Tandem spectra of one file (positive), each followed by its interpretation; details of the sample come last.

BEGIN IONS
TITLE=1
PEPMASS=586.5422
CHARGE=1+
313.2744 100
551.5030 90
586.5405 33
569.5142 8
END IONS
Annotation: DG 16:0_16:0, C35H68O5, [M+NH4]+; diacylglycerol by its class-specific fragments. RT 469 s.
Peak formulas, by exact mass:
- 586.5405 precursor
- 569.5142 C35H69O5+ (NH3 lost)
- 551.5030 C35H67O4+ (H2O + NH3 lost)
- 313.2744 C19H37O3+

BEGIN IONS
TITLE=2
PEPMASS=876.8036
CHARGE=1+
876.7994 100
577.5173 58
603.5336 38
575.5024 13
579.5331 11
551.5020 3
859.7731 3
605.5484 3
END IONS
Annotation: triacylglycerol; TG 52:2; C55H102O6; [M+NH4]+. RT 634 s.
Peak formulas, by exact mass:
- 876.7994 precursor
- 859.7731 C55H103O6+ (NH3 lost)
- 605.5484 C39H73O4+
- 603.5336 C39H71O4+
- 579.5331 C37H71O4+
- 577.5173 C37H69O4+
- 575.5024 C37H67O4+
- 551.5020 C35H67O4+

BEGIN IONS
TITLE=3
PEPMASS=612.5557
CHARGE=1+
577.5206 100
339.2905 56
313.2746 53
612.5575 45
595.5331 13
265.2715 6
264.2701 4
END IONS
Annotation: diacylglycerol; DG 16:0_18:1; C37H70O5; [M+NH4]+. RT 476 s.
Peak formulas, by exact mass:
- 612.5575 precursor
- 595.5331 C37H71O5+ (NH3 lost)
- 577.5206 C37H69O4+ (H2O + NH3 lost)
- 339.2905 C21H39O3+
- 313.2746 C19H37O3+
- 264.2701 C18H34N+

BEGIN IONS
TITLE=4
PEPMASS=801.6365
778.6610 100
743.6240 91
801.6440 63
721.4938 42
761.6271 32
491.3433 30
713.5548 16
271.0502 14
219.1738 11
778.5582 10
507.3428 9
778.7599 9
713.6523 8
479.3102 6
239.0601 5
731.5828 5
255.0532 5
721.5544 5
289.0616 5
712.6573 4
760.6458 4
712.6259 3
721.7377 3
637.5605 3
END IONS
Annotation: No confident match or formula. RT 569 s.

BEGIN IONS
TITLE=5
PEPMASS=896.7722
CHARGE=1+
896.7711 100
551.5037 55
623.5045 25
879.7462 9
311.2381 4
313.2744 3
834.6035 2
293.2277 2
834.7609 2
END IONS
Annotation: [M+NH4]+ of TG 54:6, C57H98O6 (rule-based lipid annotation). Only the total of carbons and double bonds is known. RT 614 s.
Peak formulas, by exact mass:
- 896.7711 precursor
- 879.7462 C57H99O6+ (NH3 lost)
- 623.5045 C41H67O4+
- 551.5037 C35H67O4+
- 313.2744 C19H37O3+
- 311.2381 C22H31O+

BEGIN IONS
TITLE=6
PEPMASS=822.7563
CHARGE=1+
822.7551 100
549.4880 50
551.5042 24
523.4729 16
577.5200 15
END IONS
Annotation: [M+NH4]+ of TG 48:1, C51H96O6 (rule-based lipid annotation). RT 617 s.
Peak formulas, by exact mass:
- 822.7551 precursor
- 577.5200 C37H69O4+
- 551.5042 C35H67O4+
- 549.4880 C35H65O4+
- 523.4729 C33H63O4+

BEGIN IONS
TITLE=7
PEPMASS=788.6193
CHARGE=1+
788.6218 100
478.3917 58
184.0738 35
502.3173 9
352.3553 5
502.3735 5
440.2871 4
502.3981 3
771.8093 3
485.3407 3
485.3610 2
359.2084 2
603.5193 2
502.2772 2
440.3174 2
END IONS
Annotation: [M+H]+ of PC 36:1, C44H86NO8P (rule-based lipid annotation). RT 651 s.
Peak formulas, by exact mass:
- 788.6218 precursor
- 485.3610 C24H54O7P+
- 485.3407 C27H50O5P+
- 478.3917 C29H52NO4+
- 352.3553 C23H46NO+
- 184.0738 C5H15NO4P+

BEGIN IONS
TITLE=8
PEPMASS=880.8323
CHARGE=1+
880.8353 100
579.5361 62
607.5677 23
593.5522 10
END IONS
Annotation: triacylglycerol; TG 52:0; C55H106O6; [M+NH4]+. RT 659 s.
Peak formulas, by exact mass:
- 880.8353 precursor
- 607.5677 C39H75O4+
- 593.5522 C38H73O4+
- 579.5361 C37H71O4+

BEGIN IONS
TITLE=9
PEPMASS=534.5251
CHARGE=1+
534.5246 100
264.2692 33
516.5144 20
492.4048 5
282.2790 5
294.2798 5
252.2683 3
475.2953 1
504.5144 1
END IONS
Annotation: The ion is C35H68NO2+. Class: Sphingolipids. Estimated probability 1.00. RT 508 s.
Peak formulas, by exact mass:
- 534.5246 precursor
- 516.5144 C35H66NO+ (H2O lost)
- 294.2798 C19H36NO+
- 282.2790 C18H36NO+
- 264.2692 C18H34N+
- 252.2683 C17H34N+

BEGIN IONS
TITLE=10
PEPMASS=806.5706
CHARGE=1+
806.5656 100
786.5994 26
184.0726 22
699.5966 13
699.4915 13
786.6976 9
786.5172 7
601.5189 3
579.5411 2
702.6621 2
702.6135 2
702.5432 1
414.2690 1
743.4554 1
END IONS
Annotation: phosphatidylcholine; PC 38:6; C46H80NO8P; [M+H]+. RT 542 s.
Peak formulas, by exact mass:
- 806.5656 precursor
- 699.5966 C45H79O5+
- 601.5189 C39H69O4+
- 579.5411 C37H71O4+
- 184.0726 C5H15NO4P+

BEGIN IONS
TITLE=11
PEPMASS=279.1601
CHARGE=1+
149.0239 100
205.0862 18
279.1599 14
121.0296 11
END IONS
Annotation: Ion C16H23O4+, likely [M+H]+ of C16H22O4; structure open. Class: Benzene and substituted derivatives. Estimated probability 0.96. RT 482 s.
Peak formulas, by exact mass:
- 279.1599 precursor
- 205.0862 C12H13O3+ (C4H10O lost)
- 149.0239 C8H5O3+
- 121.0296 C7H5O2+
Possible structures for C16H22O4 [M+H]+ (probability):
- Octyl hydrogen phthalate, CCCCCCCCOC(=O)c1ccccc1C(=O)O 43%
- Dibutyl phthalate, CCCCOC(=O)c1ccccc1C(=O)OCCCC 11%
- Diisobutyl phthalate, CC(C)COC(=O)c1ccccc1C(=O)OCC(C)C 4%
- Butyl isobutyl phthalate, CCCCOC(=O)c1ccccc1C(=O)OCC(C)C 3%
- none of these 39%

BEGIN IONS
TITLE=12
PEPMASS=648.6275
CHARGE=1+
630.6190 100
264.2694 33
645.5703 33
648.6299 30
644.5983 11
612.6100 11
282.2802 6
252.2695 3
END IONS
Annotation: ceramide; Cer 18:1;O2/24:1; C42H81NO3; [M+H]+. Double-bond positions are not determined. RT 505 s.
Peak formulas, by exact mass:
- 648.6299 precursor
- 630.6190 C42H80NO2+ (H2O lost)
- 612.6100 C42H78NO+ (2 H2O lost)
- 282.2802 C18H36NO+
- 264.2694 C18H34N+

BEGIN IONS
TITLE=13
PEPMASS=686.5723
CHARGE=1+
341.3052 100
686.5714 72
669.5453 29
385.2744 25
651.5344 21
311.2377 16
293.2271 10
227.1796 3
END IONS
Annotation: Fragments are those of a diacylglycerol. Mass fits DG 18:0_22:6, C43H72O5, as [M+NH4]+. RT 476 s.
Peak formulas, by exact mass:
- 686.5714 precursor
- 669.5453 C43H73O5+ (NH3 lost)
- 651.5344 C43H71O4+ (H2O + NH3 lost)
- 385.2744 C25H37O3+
- 341.3052 C21H41O3+
- 311.2377 C22H31O+
- 293.2271 C22H29+

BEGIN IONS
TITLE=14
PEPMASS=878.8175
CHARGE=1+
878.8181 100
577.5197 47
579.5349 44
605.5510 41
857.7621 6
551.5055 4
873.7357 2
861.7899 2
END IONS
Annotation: [M+NH4]+ of TG 52:1, C55H104O6 (rule-based lipid annotation). RT 646 s.
Peak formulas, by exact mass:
- 878.8181 precursor
- 605.5510 C39H73O4+
- 579.5349 C37H71O4+
- 577.5197 C37H69O4+
- 551.5055 C35H67O4+

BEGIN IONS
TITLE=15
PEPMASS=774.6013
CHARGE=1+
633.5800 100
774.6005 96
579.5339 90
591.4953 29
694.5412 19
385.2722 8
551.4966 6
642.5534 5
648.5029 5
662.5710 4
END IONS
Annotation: [M+H]+ of PE 38:1, C43H84NO8P (rule-based lipid annotation). Sum composition; the individual chains are not resolved. RT 470 s.
Peak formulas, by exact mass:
- 774.6005 precursor
- 694.5412 C37H77NO8P+ (C6H8 lost)
- 648.5029 C35H71NO7P+
- 633.5800 C41H77O4+
- 591.4953 C37H67O5+
- 579.5339 C37H71O4+

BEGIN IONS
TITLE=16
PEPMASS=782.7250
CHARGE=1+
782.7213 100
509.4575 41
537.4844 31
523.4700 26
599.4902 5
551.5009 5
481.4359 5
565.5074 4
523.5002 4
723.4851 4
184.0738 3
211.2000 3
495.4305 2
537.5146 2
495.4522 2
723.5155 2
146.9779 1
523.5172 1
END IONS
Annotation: Lipid: TG 45:0 (C48H92O6, [M+NH4]+). Sum composition; the individual chains are not resolved. RT 606 s.
Peak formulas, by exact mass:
- 782.7213 precursor
- 551.5009 C35H67O4+
- 537.4844 C34H65O4+
- 523.4700 C33H63O4+
- 509.4575 C32H61O4+

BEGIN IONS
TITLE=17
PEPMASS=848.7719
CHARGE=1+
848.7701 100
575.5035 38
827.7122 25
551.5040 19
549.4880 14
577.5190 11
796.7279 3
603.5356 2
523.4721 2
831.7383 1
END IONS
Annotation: Level 3: TG 50:2 | C53H98O6 | [M+NH4]+. Sum composition; the individual chains are not resolved. RT 619 s.
Peak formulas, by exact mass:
- 848.7701 precursor
- 603.5356 C39H71O4+
- 577.5190 C37H69O4+
- 575.5035 C37H67O4+
- 551.5040 C35H67O4+
- 549.4880 C35H65O4+
- 523.4721 C33H63O4+

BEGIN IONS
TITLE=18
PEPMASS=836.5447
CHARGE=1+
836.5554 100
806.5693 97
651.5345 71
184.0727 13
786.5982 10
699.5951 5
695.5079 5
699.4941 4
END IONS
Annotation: Level 3: PS 40:6 | C46H78NO10P | [M+H]+. RT 542 s.
Peak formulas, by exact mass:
- 836.5554 precursor
- 699.5951 C45H79O5+

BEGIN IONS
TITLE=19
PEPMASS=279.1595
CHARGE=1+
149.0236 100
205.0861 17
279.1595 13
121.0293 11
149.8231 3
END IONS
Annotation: Ion C16H23O4+, likely [M+H]+ of C16H22O4; structure open. Class: Benzene and substituted derivatives. Estimated probability 0.96. RT 513 s.
Peak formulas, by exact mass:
- 279.1595 precursor
- 205.0861 C12H13O3+ (C4H10O lost)
- 149.0236 C8H5O3+
- 121.0293 C7H5O2+
Possible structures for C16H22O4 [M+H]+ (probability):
- Octyl hydrogen phthalate, CCCCCCCCOC(=O)c1ccccc1C(=O)O 43%
- Dibutyl phthalate, CCCCOC(=O)c1ccccc1C(=O)OCCCC 11%
- Diisobutyl phthalate, CC(C)COC(=O)c1ccccc1C(=O)OCC(C)C 3%
- Butyl isobutyl phthalate, CCCCOC(=O)c1ccccc1C(=O)OCC(C)C 3%
- none of these 40%

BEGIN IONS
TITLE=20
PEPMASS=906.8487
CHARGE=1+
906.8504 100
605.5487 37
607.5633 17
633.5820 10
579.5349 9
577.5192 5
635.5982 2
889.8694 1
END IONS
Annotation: Level 3: TG 54:1 | C57H108O6 | [M+NH4]+. RT 663 s.
Peak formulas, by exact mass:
- 906.8504 precursor
- 635.5982 C41H79O4+
- 633.5820 C41H77O4+
- 607.5633 C39H75O4+
- 605.5487 C39H73O4+
- 579.5349 C37H71O4+
- 577.5192 C37H69O4+

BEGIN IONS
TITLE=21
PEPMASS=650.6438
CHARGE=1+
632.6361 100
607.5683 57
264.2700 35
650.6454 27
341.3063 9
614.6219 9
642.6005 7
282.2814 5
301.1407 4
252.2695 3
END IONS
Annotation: Cer 18:1;O2/24:0, C42H83NO3, [M+H]+; ceramide by its class-specific fragments. RT 531 s.
Peak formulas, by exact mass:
- 650.6454 precursor
- 632.6361 C42H82NO2+ (H2O lost)
- 614.6219 C42H80NO+ (2 H2O lost)
- 341.3063 C21H41O3+
- 282.2814 C18H36NO+
- 264.2700 C18H34N+

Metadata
Organism or sample type: Mus musculus
Material: retinal tissue
Genotype: ABCA1/ABCG1 double knockout, RPE specific (Tyrosinase Cre)
Method: QTOF positive mode
Time: 1 year old
Sex: male
Project: Metabolomics Workbench ST000681 - GNPS - Retinal tissue knockout to study efflux of cholesterol (AGCA1/G1 double KO - TY and LysM cre)
Keywords: Metabolomics Workbench, ST000681, MS analysis
MassIVE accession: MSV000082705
